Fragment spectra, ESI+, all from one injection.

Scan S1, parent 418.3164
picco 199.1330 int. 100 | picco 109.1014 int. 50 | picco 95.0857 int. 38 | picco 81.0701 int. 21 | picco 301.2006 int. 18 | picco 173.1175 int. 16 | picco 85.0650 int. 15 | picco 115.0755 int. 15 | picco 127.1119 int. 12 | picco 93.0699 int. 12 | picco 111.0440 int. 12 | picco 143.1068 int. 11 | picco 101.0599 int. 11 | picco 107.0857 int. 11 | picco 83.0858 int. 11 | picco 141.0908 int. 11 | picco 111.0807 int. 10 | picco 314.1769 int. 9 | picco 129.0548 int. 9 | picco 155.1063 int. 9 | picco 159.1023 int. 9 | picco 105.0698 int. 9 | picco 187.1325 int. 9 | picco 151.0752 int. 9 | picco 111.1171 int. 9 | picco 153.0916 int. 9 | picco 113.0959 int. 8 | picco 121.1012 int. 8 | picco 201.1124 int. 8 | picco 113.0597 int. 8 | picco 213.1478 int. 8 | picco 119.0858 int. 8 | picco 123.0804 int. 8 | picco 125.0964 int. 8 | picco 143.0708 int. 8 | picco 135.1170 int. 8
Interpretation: Ion formula C22H44NO6+; adduct and structure open. It comes off at 10.8 min.
Annotated peaks: 81.0701 = C6H9+; 83.0858 = C6H11+; 85.0650 = C5H9O+; 93.0699 = C7H9+; 95.0857 = C7H11+; 101.0599 = C5H9O2+; 105.0698 = C8H9+; 107.0857 = C8H11+; 109.1014 = C8H13+; 111.0440 = C6H7O2+; 111.0807 = C7H11O+; 111.1171 = C8H15+; 113.0597 = C6H9O2+; 113.0959 = C7H13O+; 115.0755 = C6H11O2+; 119.0858 = C9H11+; 121.1012 = C9H13+; 123.0804 = C8H11O+; 125.0964 = C8H13O+; 127.1119 = C8H15O+; 129.0548 = C6H9O3+; 135.1170 = C10H15+; 141.0908 = C8H13O2+; 143.0708 = C7H11O3+; 143.1068 = C8H15O2+; 151.0752 = C9H11O2+; 153.0916 = C9H13O2+; 155.1063 = C9H15O2+; 159.1023 = C8H15O3+; 173.1175 = C9H17O3+; 187.1325 = C10H19O3+; 199.1330 = C11H19O3+; 201.1124 = C10H17O4+; 213.1478 = C12H21O3+; 301.2006 = C16H29O5+

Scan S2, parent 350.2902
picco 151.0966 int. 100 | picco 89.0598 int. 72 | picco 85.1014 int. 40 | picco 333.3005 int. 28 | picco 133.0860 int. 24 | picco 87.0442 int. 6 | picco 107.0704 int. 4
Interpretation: Best ion formula, uncertain: C18H40NO5+. It comes off at 11.0 min.
Annotated peaks: 85.1014 = C6H13+; 87.0442 = C4H7O2+; 151.0966 = C6H15O4+

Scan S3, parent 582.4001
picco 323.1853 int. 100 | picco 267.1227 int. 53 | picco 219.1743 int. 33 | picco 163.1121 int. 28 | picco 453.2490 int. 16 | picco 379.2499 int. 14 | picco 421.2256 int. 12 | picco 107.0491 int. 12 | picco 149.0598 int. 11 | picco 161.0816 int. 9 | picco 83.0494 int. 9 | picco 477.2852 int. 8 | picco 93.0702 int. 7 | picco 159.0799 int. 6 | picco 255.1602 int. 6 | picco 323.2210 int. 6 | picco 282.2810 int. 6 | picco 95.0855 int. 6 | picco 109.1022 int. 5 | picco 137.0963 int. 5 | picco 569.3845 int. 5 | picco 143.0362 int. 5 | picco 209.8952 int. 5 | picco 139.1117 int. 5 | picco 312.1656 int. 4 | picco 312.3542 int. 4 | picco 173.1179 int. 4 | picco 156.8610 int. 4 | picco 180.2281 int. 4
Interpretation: C32H56NO8+; most likely C32H52O8 as [M+NH4]+. No structure assigned. It comes off at 10.9 min.
Annotated peaks: 83.0494 = C5H7O+; 93.0702 = C7H9+; 95.0855 = C7H11+; 107.0491 = C7H7O+; 109.1022 = C8H13+; 137.0963 = C9H13O+; 139.1117 = C9H15O+; 149.0598 = C9H9O2+; 159.0799 = C11H11O+; 161.0816 = C7H13O4+; 163.1121 = C11H15O+; 173.1179 = C9H17O3+; 219.1743 = C15H23O+; 255.1602 = C14H23O4+; 267.1227 = C14H19O5+; 312.1656 = C12H26NO8+; 323.1853 = C18H27O5+; 323.2210 = C19H31O4+; 453.2490 = C24H37O8+

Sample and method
Source given for the study: environmental samples
Mass spectrometer: Q Exactive
Setting: coral reef
Material: reef water dissolved organic matter
Project: Moorea2021 Diel PearlJam Recharge
